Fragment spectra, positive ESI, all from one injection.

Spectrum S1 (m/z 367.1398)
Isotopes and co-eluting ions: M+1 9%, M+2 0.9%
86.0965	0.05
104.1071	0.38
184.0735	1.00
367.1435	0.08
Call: The ion is C10H29N2O8P2+. This ion alone may not settle the call. (p = 0.98). RT 9.4 min. Collision energy 30.
Annotated peaks: 86.0965: C5H12N+; 104.1071: C5H14NO+; 184.0735: C5H15NO4P+; 367.1435: C10H29N2O8P2+ precursor

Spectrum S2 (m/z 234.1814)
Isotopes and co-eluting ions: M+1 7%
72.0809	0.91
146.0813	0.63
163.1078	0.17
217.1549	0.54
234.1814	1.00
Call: Likely formula C10H23N3O3 ([M+H]+, ion C10H24N3O3+). (p = 0.99). RT 9.4 min. Collision energy 30.
Structure candidates for C10H23N3O3 [M+H]+, most likely first: NCCCCNCCCNC(=O)C(O)CO (in silico) (17%); NCCCNCCCCNC(=O)C(O)CO (in silico) (5%); something else (78%)
Annotated peaks: 72.0809: C4H10N+; 146.0813: C6H12NO3+ (loss of C4H12N2); 163.1078: C6H15N2O3+ (loss of C4H9N); 217.1549: C10H21N2O3+ (loss of NH3); 234.1814: C10H24N3O3+ precursor

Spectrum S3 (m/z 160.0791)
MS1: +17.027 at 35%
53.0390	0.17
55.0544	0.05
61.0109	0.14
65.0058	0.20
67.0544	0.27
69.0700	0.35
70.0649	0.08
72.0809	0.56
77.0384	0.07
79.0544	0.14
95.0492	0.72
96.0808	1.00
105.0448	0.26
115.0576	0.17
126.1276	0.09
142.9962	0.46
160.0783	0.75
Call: The ion is C7H14NOS+. (p = 0.99). RT 9.4 min. Collision energy 30.
Annotated peaks: 53.0390: C4H5+; 55.0544: C4H7+; 61.0109: C2H5S+ (loss of C5H9NO); 65.0058: CH5OS+ (loss of C6H9N); 67.0544: C5H7+ (loss of C2H7NOS); 69.0700: C5H9+ (loss of C2H5NOS); 70.0649: C4H8N+ (loss of C3H6OS); 72.0809: C4H10N+ (loss of C3H4OS); 77.0384: C6H5+ (loss of CH9NOS); 79.0544: C6H7+ (loss of CH7NOS); 95.0492: C6H7O+ (loss of CH7NS); 96.0808: C6H10N+ (loss of CH4OS); 115.0576: C6H11S+ (loss of CH3NO); 160.0783: C7H14NOS+ precursor

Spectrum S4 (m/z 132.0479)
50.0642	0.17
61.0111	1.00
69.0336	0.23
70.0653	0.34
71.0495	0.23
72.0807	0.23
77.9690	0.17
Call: Likely formula C5H9NOS ([M+H]+, ion C5H10NOS+). (p = 0.96). RT 9.4 min. Collision energy 30.
Annotated peaks: 61.0111: C2H5S+ (loss of C3H5NO); 69.0336: C4H5O+ (loss of CH5NS); 70.0653: C4H8N+ (loss of CH2OS); 71.0495: C4H7O+ (loss of CH3NS); 72.0807: C4H10N+ (loss of COS)

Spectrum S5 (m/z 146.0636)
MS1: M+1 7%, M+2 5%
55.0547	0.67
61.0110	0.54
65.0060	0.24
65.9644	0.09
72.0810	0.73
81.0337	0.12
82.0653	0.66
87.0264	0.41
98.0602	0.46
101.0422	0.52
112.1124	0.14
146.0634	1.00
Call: The ion is C6H12NOS+. Likely class: Sulfoxides. (p = 1.00). RT 9.4 min. Collision energy 30.
Annotated peaks: 55.0547: C4H7+ (loss of C2H5NOS); 61.0110: C2H5S+ (loss of C4H7NO); 65.0060: CH5OS+ (loss of C5H7N); 72.0810: C4H10N+ (loss of C2H2OS); 81.0337: C5H5O+ (loss of CH7NS); 82.0653: C5H8N+ (loss of CH4OS); 87.0264: C4H7S+ (loss of C2H5NO); 98.0602: C5H8NO+ (loss of CH4S); 101.0422: C5H9S+ (loss of CH3NO); 146.0634: C6H12NOS+ precursor

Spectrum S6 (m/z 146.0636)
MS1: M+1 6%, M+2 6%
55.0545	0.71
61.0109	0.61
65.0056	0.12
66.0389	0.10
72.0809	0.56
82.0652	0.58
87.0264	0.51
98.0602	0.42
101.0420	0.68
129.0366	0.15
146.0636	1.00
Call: The ion is C6H12NOS+. Likely class: Sulfoxides. (p = 1.00). RT 9.5 min. Collision energy 30.
Annotated peaks: 55.0545: C4H7+ (loss of C2H5NOS); 61.0109: C2H5S+ (loss of C4H7NO); 65.0056: CH5OS+ (loss of C5H7N); 72.0809: C4H10N+ (loss of C2H2OS); 82.0652: C5H8N+ (loss of CH4OS); 87.0264: C4H7S+ (loss of C2H5NO); 98.0602: C5H8NO+ (loss of CH4S); 101.0420: C5H9S+ (loss of CH3NO); 129.0366: C6H9OS+ (loss of NH3); 146.0636: C6H12NOS+ precursor

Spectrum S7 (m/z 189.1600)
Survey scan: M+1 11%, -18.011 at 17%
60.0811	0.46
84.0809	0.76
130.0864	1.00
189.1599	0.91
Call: The ion is C9H21N2O2+. Likely class: Carboxylic acids and derivatives. (p = 1.00). RT 9.4 min. Collision energy 30.
Annotated peaks: 60.0811: C3H10N+; 84.0809: C5H10N+; 130.0864: C6H12NO2+ (loss of C3H9N); 189.1599: C9H21N2O2+ precursor

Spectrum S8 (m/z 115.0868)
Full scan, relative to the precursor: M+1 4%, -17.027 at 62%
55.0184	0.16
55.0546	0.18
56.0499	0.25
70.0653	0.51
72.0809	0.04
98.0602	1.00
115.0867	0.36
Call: The ion is C5H11N2O+. (p = 1.00). RT 9.5 min. Collision energy 30.
Annotated peaks: 55.0184: C3H3O+ (loss of C2H8N2); 55.0546: C4H7+ (loss of CH4N2O); 56.0499: C3H6N+ (loss of C2H5NO); 70.0653: C4H8N+ (loss of CH3NO); 72.0809: C4H10N+ (loss of HNCO); 98.0602: C5H8NO+ (loss of NH3); 115.0867: C5H11N2O+ precursor

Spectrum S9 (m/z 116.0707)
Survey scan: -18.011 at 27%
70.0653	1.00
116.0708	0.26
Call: The ion is C5H10NO2+. Likely class: Carboxylic acids and derivatives. Possibly formed in the source. (p = 1.00). RT 9.4 min. Collision energy 30.
Annotated peaks: 70.0653: C4H8N+ (loss of CH2O2); 116.0708: C5H10NO2+ precursor

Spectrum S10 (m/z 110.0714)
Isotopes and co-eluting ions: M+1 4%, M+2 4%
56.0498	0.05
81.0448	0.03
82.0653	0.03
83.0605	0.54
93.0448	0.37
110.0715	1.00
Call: The ion is C5H8N3+. Possibly formed in the source. (p = 1.00). RT 9.4 min. Collision energy 30.
Annotated peaks: 56.0498: C3H6N+ (loss of C2H2N2); 81.0448: C4H5N2+ (loss of CH3N); 83.0605: C4H7N2+ (loss of HCN); 93.0448: C5H5N2+ (loss of NH3); 110.0715: C5H8N3+ precursor

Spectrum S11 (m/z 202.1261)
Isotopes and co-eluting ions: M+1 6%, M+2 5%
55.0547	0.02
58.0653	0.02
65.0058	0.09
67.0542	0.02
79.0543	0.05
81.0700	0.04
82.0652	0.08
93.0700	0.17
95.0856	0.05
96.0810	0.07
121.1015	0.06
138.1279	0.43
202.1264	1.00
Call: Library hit: 9-methanesulfinylnonanenitrile; C10H19NOS; [M+H]+; CS(=O)CCCCCCCCC#N. Class: Sulfoxides. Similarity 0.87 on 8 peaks. RT 9.4 min. Collision energy 30.
Annotated peaks: 79.0543: C6H7+; 81.0700: C6H9+; 82.0652: C5H8N+ from *CCCCC#N; 93.0700: C7H9+; 95.0856: C7H11+; 96.0810: C6H10N+ from *CCCCCC#N; 121.1015: C9H13+ (loss of CH7NOS); 138.1279: C9H16N+ from *CCCCCCCCC#N; 202.1264: C10H20NOS+ precursor

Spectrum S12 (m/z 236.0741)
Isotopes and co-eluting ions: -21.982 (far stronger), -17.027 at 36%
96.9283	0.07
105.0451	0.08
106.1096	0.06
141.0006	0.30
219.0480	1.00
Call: [M+NH4]+ of C12H10O2S: Diphenylsulfone, O=S(=O)(c1ccccc1)c1ccccc1, or an isomer much like it. Likely class: Benzene and substituted derivatives. (p = 0.95). RT 9.4 min. Collision energy 30.
Structure candidates for C12H10O2S [M+NH4]+, most likely first: Diphenylsulfone, O=S(=O)(c1ccccc1)c1ccccc1 (48%); something else (52%)
Annotated peaks: 141.0006: C6H5O2S+ (loss of C6H9N); 219.0480: C12H11O2S+ (loss of NH3)

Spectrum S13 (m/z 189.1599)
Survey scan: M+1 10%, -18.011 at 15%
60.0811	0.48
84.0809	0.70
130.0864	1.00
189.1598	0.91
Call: The ion is C9H21N2O2+. Likely class: Carboxylic acids and derivatives. (p = 1.00). RT 9.4 min. Collision energy 30.
Annotated peaks: 60.0811: C3H10N+; 84.0809: C5H10N+; 130.0864: C6H12NO2+ (loss of C3H9N); 189.1598: C9H21N2O2+ precursor

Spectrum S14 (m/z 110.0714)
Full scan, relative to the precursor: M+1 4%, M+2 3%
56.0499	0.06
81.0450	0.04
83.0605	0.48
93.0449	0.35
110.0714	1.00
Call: The ion is C5H8N3+. Possibly formed in the source. (p = 1.00). RT 9.4 min. Collision energy 30.
Annotated peaks: 56.0499: C3H6N+ (loss of C2H2N2); 81.0450: C4H5N2+ (loss of CH3N); 83.0605: C4H7N2+ (loss of HCN); 93.0449: C5H5N2+ (loss of NH3); 110.0714: C5H8N3+ precursor

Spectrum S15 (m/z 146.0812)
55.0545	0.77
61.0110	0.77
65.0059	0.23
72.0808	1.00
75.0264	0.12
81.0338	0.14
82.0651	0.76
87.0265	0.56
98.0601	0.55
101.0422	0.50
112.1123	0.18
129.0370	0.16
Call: The ion is C6H12NO3+. Possibly formed in the source. (p = 0.99). RT 9.4 min. Collision energy 30.
Annotated peaks: 55.0545: C4H7+ (loss of C2H5NO3); 72.0808: C4H10N+ (loss of C2H2O3); 81.0338: C5H5O+ (loss of CH7NO2); 82.0651: C5H8N+ (loss of CH2O2 + H2O); 98.0601: C5H8NO+ (loss of CH4O2)

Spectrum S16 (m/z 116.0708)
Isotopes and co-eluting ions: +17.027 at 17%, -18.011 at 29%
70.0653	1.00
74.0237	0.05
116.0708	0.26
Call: The ion is C5H10NO2+. Likely class: Carboxylic acids and derivatives. Possibly formed in the source. (p = 1.00). RT 9.4 min. Collision energy 30.
Annotated peaks: 70.0653: C4H8N+ (loss of CH2O2); 74.0237: C2H4NO2+ (loss of C3H6); 116.0708: C5H10NO2+ precursor

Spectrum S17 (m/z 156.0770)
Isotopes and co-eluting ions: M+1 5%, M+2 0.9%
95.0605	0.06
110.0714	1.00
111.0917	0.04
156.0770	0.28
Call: Best structure, with high confidence: histidine, NC(Cc1c[nH]cn1)C(=O)O (C6H9N3O2, [M+H]+). Likely class: Carboxylic acids and derivatives. (p = 0.95). RT 9.4 min. Collision energy 30.
Structure candidates for C6H9N3O2 [M+H]+, most likely first: histidine, NC(Cc1c[nH]cn1)C(=O)O (95%); something else (5%)
Annotated peaks: 95.0605: C5H7N2+ (loss of CH3NO2); 110.0714: C5H8N3+ histidine immonium; 156.0770: C6H10N3O2+ precursor

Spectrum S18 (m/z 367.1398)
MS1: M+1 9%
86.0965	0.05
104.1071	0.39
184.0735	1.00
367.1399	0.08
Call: The ion is C10H29N2O8P2+. This ion alone may not settle the call. (p = 0.98). RT 9.4 min. Collision energy 30.
Annotated peaks: 86.0965: C5H12N+; 104.1071: C5H14NO+; 184.0735: C5H15NO4P+; 367.1399: C10H29N2O8P2+ precursor

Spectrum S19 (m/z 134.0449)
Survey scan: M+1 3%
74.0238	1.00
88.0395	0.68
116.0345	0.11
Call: The ion is C4H8NO4+. Likely class: Carboxylic acids and derivatives. (p = 1.00). RT 9.4 min. Collision energy 30.
Annotated peaks: 74.0238: C2H4NO2+ (loss of C2H4O2); 88.0395: C3H6NO2+ (loss of CH2O2); 116.0345: C4H6NO3+ (loss of H2O)

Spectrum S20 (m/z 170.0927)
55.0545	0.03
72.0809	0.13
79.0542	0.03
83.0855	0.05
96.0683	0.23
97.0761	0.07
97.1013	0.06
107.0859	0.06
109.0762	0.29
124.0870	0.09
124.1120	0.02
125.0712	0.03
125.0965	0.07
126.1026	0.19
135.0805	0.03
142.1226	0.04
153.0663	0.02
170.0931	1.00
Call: C7H11N3O2, [M+H]+: 3-methylhistidine or an isomer (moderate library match). Cn1cncc1CC(N)C(=O)O The spectrum does not separate it from 1-Methyl-L-histidine (Cn1cnc(CC(N)C(=O)O)c1). Compound class: Organic acids and derivatives / Carboxylic acids and derivatives. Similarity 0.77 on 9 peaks. RT 9.4 min. Collision energy 30.
Annotated peaks: 97.0761: C5H9N2+ (loss of C2H3NO2); 109.0762: C6H9N2+ (loss of CH3NO2); 124.0870: C6H10N3+ (loss of CH2O2); 125.0712: C6H9N2O+ (loss of CH3NO); 126.1026: C6H12N3+ (loss of CO2); 153.0663: C7H9N2O2+ (loss of NH3); 170.0931: C7H12N3O2+ precursor

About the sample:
Organism or sample type: Arabidopsis thaliana
MS platform: Thermo Q Exactive HF hybrid Orbitrap
Material: plant tissue
Method: HILIC amide, positive mode
Project: Arabidopsis Nit1 knockout metabolomics
Repository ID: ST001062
